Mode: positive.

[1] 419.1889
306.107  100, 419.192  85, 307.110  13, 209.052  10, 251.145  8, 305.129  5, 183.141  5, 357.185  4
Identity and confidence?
Ion C18H28N4NaO6+, likely [M+Na]+ of C18H28N4O6; structure open. This ion alone may not settle the call. Eluted at 2.8 min.

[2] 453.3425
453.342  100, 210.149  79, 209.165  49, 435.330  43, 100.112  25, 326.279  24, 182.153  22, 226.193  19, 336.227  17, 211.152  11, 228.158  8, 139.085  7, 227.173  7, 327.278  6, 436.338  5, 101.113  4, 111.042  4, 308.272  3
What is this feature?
Composition C24H45N4O4+; not identified further. Class: Lactams. Eluted at 3.2 min.
Peaks:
453.342 C24H45N4O4+ precursor
435.330 C24H43N4O3+
336.227 C18H30N3O3+
326.279 C18H36N3O2+
308.272 C18H34N3O+
228.158 C12H22NO3+
210.149 C12H20NO2+
209.165 C12H21N2O+
182.153 C11H20NO+
139.085 C7H11N2O+
100.112 C6H14N+

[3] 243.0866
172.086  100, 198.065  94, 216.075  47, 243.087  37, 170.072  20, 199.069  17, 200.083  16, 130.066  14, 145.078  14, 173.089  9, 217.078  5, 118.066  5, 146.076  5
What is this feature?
[M+H]+ of lumichrome (C12H10N4O2); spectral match. Cc1cc2nc3[nH]c(=O)[nH]c(=O)c3nc2cc1C Stereochemistry is not determined. Eluted at 3.4 min.
Peaks:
243.087 C12H11N4O2+ precursor
216.075 C11H10N3O2+
200.083 C11H10N3O+
198.065 C11H8N3O+
172.086 C10H10N3+
170.072 C10H8N3+
130.066 C9H8N+
118.066 C8H8N+

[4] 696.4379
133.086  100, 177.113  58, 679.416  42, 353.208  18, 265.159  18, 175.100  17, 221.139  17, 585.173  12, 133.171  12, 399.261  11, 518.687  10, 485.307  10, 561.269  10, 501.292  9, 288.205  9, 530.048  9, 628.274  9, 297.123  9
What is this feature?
C30H62O16, seen as [M+NH4]+; assigned to HO-PEG15-OH, OCCOCCOCCOCCOCCOCCOCCOCCOCCOCCOCCOCCOCCOCCOCCO. Class: Organooxygen compounds. Eluted at 3.4 min.
Peaks:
679.416 C30H63O16+
399.261 C18H39O9+ (*CCOCCOCCOCCOCCOCCOCCOCCOCCO)
353.208 C23H29O3+
265.159 C19H21O+
221.139 C10H21O5+ (*CCOCCOCCOCCOCCO)
177.113 C8H17O4+ (*CCOCCOCCOCCO)
133.086 C6H13O3+ (*CCOCCOCCO)
Structure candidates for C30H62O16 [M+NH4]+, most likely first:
0.96 HO-PEG15-OH, OCCOCCOCCOCCOCCOCCOCCOCCOCCOCCOCCOCCOCCOCCOCCO
0.04 something else

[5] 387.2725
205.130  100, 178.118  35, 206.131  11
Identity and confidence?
Composition C20H36N4NaO2+; not identified further. Eluted at 3.5 min.
Peaks:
205.130 C10H18N2NaO+

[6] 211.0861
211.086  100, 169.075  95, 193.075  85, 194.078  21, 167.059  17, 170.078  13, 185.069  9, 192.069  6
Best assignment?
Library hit: 1-acetyl beta carboline; C13H10N2O; [M+H]+; CC(=O)c1nccc2c1[nH]c1ccccc12. Eluted at 4.5 min.
Peaks:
211.086 C13H11N2O+ precursor
193.075 C13H9N2+
169.075 C11H9N2+
167.059 C11H7N2+

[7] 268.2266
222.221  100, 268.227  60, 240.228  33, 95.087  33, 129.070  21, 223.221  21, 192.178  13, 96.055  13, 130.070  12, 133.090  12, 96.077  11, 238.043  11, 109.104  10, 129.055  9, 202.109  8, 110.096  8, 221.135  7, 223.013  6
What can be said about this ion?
Composition C16H30NO2+; not identified further. Eluted at 4.9 min.
Peaks:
268.227 C16H30NO2+ precursor
222.221 C15H28N+
129.070 C10H9+
110.096 C7H12N+
95.087 C7H11+

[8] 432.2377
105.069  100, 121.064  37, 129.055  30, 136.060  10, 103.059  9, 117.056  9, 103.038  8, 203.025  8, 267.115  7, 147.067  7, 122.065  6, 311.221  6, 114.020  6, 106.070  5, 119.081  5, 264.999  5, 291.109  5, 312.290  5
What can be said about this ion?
Ion C24H34NO6+, likely [M+NH4]+ of C24H30O6; structure open. Eluted at 5.0 min.
Peaks:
311.221 C18H31O4+
129.055 C6H9O3+
121.064 C8H9O+
105.069 C8H9+
103.038 C4H7O3+

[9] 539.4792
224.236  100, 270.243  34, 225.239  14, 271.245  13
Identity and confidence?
Composition C32H63N2O4+; not identified further. Eluted at 5.2 min.
Peaks:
270.243 C16H32NO2+
224.236 C15H30N+
Structure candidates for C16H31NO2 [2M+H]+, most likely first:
0.19 2-aminohexadec-9-enoic acid, CCCCCCC=CCCCCCCC(N)C(=O)O
0.10 6-decylpiperidine-2-carboxylic acid, CCCCCCCCCCC1CCCC(C(=O)O)N1
0.06 1-aminocyclopentadecane-1-carboxylic acid, NC1(C(=O)O)CCCCCCCCCCCCCC1
0.03 CCCCCCCCCCCC1CCC(C(=O)O)N1 (in silico)
0.62 something else

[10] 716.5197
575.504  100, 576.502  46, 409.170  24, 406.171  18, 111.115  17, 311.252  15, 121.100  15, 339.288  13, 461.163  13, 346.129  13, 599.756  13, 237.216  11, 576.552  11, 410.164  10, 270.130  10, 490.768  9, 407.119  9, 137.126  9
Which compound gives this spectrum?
Level 3: PE 34:2 | C39H74NO8P | [M+H]+. Sum composition; the individual chains are not resolved. Eluted at 5.3 min.
Peaks:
575.504 C37H67O4+
339.288 C21H39O3+
270.130 C20H16N+
121.100 C9H13+

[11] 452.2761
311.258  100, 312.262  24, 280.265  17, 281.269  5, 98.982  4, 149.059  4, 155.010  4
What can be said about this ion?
lysophosphatidylethanolamine; LPE 16:1; C21H42NO7P; [M+H]+. The chain is known only by its carbons and double bonds. Eluted at 5.6 min.
Peaks:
311.258 C19H35O3+
280.265 C18H34NO+
155.010 C3H8O5P+
149.059 C9H9O2+

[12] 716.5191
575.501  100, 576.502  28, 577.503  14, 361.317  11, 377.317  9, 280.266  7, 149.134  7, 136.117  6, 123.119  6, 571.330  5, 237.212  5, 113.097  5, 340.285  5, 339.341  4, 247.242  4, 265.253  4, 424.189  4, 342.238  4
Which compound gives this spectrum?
Lipid: PE 34:2 (C39H74NO8P, [M+H]+). Sum composition; the individual chains are not resolved. Eluted at 5.7 min.
Peaks:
575.501 C37H67O4+
342.238 C15H37NO5P+
340.285 C20H38NO3+
265.253 C18H33O+
247.242 C18H31+
149.134 C11H17+
113.097 C7H13O+

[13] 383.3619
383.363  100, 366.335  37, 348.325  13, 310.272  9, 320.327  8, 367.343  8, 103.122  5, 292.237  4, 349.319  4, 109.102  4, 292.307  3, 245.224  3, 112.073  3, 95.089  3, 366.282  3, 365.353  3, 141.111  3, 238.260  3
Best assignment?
Composition C23H47N2O2+; not identified further. Eluted at 5.9 min.
Peaks:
383.363 C23H47N2O2+ precursor
366.335 C23H44NO2+
365.353 C23H45N2O+
349.319 C22H41N2O+
348.325 C23H42NO+
310.272 C19H36NO2+
245.224 C13H29N2O2+
109.102 C8H13+
103.122 C5H15N2+

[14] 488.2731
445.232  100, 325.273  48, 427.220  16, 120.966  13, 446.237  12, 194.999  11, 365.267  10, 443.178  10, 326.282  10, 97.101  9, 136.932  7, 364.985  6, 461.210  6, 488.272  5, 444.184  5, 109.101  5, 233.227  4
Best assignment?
Ion C22H44NNaO7P+, likely [M+Na]+ of C22H44NO7P; structure open. Class: Glycerophospholipids. Eluted at 5.9 min.
Peaks:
488.272 C22H44NNaO7P+ precursor
445.232 C20H39NaO7P+
427.220 C20H37NaO6P+
365.267 C20H38NaO4+
233.227 C17H29+
109.101 C8H13+
97.101 C7H13+

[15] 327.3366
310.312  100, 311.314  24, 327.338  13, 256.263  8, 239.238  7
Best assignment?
Composition C20H43N2O+; not identified further. Class: Fatty Acyls. Eluted at 6.0 min.
Peaks:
327.338 C20H43N2O+ precursor
310.312 C20H40NO+
256.263 C16H34NO+
239.238 C16H31O+

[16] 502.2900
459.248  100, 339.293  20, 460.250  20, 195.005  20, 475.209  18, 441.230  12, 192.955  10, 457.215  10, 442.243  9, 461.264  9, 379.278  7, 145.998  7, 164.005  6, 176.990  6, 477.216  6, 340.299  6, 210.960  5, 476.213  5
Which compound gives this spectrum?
Ion C23H46NNaO7P+, likely [M+Na]+ of C23H46NO7P; structure open. Class: Glycerophospholipids. Eluted at 6.1 min.
Peaks:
459.248 C21H41NaO7P+
145.998 C2H6NNaO3P+

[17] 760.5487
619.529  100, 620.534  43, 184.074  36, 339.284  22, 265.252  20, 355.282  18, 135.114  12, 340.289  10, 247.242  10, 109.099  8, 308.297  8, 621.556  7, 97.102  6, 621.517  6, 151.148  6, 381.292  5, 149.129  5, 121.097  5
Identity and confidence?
Composition C41H79NO9P+; not identified further. Class: Glycerophospholipids. Eluted at 6.9 min.
Peaks:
619.529 C39H71O5+
355.282 C21H39O4+
265.252 C18H33O+
247.242 C18H31+
184.074 C5H15NO4P+
151.148 C11H19+
97.102 C7H13+

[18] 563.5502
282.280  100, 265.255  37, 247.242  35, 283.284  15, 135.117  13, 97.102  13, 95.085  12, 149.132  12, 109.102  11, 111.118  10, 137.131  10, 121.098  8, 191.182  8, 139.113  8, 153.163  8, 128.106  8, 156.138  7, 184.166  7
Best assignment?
Composition C36H71N2O2+; not identified further. Class: Fatty Acyls. Eluted at 7.3 min.
Peaks:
282.280 C18H36NO+
247.242 C18H31+
156.138 C9H18NO+
153.163 C11H21+
149.132 C11H17+
139.113 C9H15O+
137.131 C10H17+
135.117 C10H15+
128.106 C7H14NO+
121.098 C4H13N2O2+
111.118 C8H15+
109.102 C8H13+
97.102 C7H13+
95.085 C7H11+

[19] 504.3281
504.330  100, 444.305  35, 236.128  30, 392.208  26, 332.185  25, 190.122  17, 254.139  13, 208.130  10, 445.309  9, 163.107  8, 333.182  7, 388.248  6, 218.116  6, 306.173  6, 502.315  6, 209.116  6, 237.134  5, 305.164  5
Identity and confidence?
Ion C27H47NNaO6+, likely [M+Na]+ of C27H47NO6; structure open. Eluted at 7.7 min.
Peaks:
504.330 C27H47NNaO6+ precursor
444.305 C25H43NNaO4+
388.248 C21H35NNaO4+
332.185 C17H27NNaO4+
254.139 C13H20NO4+
236.128 C13H18NO3+
208.130 C10H19NNaO2+
190.122 C12H16NO+

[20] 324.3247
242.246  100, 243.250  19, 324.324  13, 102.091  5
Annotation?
Ion C21H42NO+, likely [M+H]+ of C21H41NO; structure open. Eluted at 8.0 min.
Peaks:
324.324 C21H42NO+ precursor
242.246 C15H32NO+
102.091 C5H12NO+
Structure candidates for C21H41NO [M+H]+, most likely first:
0.23 CCCCCCCCCCCCCCC(=O)NC1CCCCC1 (in silico)
0.77 something else

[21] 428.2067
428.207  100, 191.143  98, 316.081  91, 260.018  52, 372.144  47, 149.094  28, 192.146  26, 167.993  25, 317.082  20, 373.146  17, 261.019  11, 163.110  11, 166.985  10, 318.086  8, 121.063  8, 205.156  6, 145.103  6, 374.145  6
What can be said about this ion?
Ion C25H34NOS2+, likely [M+H]+ of C25H33NOS2; structure open. Class: Benzothiazoles. Eluted at 8.6 min.
Peaks:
428.207 C25H34NOS2+ precursor
372.144 C21H26NOS2+
316.081 C17H18NOS2+
260.018 C13H10NOS2+
191.143 C13H19O+
167.993 C7H6NS2+
145.103 C8H17S+

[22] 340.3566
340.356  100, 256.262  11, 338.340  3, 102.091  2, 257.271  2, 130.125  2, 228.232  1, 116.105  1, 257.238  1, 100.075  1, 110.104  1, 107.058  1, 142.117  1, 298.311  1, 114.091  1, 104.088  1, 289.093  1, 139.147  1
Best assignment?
Ion C22H46NO+, likely [M+H]+ of C22H45NO; structure open. Class: Fatty Acyls. Eluted at 8.9 min.
Peaks:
340.356 C22H46NO+ precursor
298.311 C19H40NO+
256.262 C16H34NO+
228.232 C14H30NO+
139.147 C10H19+
114.091 C6H12NO+
102.091 C5H12NO+
100.075 C5H10NO+
Structure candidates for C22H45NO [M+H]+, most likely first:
0.44 N-hexylhexadecanamide, CCCCCCCCCCCCCCCC(=O)NCCCCCC
0.56 something else

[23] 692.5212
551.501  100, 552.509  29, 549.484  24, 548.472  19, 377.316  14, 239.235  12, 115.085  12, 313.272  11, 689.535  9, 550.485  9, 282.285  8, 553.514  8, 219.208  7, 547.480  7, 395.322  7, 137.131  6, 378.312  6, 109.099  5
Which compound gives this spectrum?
PE 32:0, C37H74NO8P, [M+H]+; phosphatidylethanolamine by its class-specific fragments. Eluted at 9.1 min.
Peaks:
551.501 C35H67O4+
378.312 C20H45NO3P+
377.316 C21H46O3P+
313.272 C19H37O3+
239.235 C16H31O+
137.131 C10H17+

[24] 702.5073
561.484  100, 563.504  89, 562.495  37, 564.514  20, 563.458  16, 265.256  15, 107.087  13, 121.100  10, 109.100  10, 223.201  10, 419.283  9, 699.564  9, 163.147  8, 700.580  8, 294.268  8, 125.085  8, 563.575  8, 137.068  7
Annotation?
[M+H]+ of PE 33:2, C38H72NO8P (rule-based lipid annotation). Only the total of carbons and double bonds is known. Eluted at 9.6 min.
Peaks:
563.504 C36H67O4+
563.458 C35H64O3P+
562.495 C32H69NO4P+
561.484 C36H65O4+
163.147 C12H19+
109.100 C8H13+

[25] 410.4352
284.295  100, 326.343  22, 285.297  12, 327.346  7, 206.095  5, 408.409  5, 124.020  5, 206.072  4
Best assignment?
Ion C27H56NO+, likely [M+H]+ of C27H55NO; structure open. Class: Fatty Acyls. Eluted at 9.6 min.
Peaks:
326.343 C21H44NO+
284.295 C18H38NO+
Structure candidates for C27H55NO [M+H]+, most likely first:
0.13 N-nonyloctadecanamide, CCCCCCCCCCCCCCCCCC(=O)NCCCCCCCCC
0.04 N-(7-methyloctyl)octadecanamide, CCCCCCCCCCCCCCCCCC(=O)NCCCCCCC(C)C
0.83 something else

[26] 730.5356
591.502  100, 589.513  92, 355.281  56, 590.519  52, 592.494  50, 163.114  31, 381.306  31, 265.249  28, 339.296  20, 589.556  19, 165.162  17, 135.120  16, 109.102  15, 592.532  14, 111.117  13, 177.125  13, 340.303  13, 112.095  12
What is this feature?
Fragments are those of a phosphatidylethanolamine. Mass fits PE 35:2, C40H76NO8P, as [M+H]+. Sum composition; the individual chains are not resolved. Eluted at 9.8 min.
Peaks:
592.532 C37H70NO4+
592.494 C36H66NO5+
591.502 C37H67O5+
589.556 C39H73O3+
355.281 C21H39O4+
165.162 C12H21+
111.117 C8H15+
109.102 C8H13+

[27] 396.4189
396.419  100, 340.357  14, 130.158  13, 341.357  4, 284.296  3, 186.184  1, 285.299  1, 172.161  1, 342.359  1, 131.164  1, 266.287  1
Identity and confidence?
Ion C26H54NO+, likely [M+H]+ of C26H53NO; structure open. Class: Fatty Acyls. Eluted at 9.8 min.
Peaks:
396.419 C26H54NO+ precursor
340.357 C22H46NO+
284.296 C18H38NO+
186.184 C11H24NO+
130.158 C8H20N+
Structure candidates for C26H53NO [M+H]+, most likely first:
0.24 N,N-dibutyloctadecanamide, CCCCCCCCCCCCCCCCCC(=O)N(CCCC)CCCC
0.21 N,N-bis(2-methylpropyl)octadecanamide, CCCCCCCCCCCCCCCCCC(=O)N(CC(C)C)CC(C)C
0.04 N,N-di(butan-2-yl)octadecanamide, CCCCCCCCCCCCCCCCCC(=O)N(C(C)CC)C(C)CC
0.51 something else

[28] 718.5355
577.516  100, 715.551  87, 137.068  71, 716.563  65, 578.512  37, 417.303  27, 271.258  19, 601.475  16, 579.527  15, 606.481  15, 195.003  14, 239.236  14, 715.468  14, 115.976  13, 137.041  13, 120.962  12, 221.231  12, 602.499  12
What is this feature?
[M+H]+ of PE 34:1, C39H76NO8P (rule-based lipid annotation). Eluted at 10.8 min.
Peaks:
606.481 C33H69NO6P+
601.475 C38H66O3P+
578.512 C36H68NO4+
577.516 C37H69O4+
239.236 C16H31O+

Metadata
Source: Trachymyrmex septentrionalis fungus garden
Mass spectrometer: maXis
Preparation in this study: Fungus gardens extracted with dichloromethane:methanol 2:1; UltiMate 3000 UPLC, Kinetex C18 1.7 um 50x2.1 mm column, maXis Q-TOF, ESI positive.
Sample: extract: dichloromethane-methanol 2:1; latitude and longitude as deposited: 34.92 N, 79.35 W; material: fungus garden; method: reverse phase C18, ESI positive, maXis Q-TOF
Data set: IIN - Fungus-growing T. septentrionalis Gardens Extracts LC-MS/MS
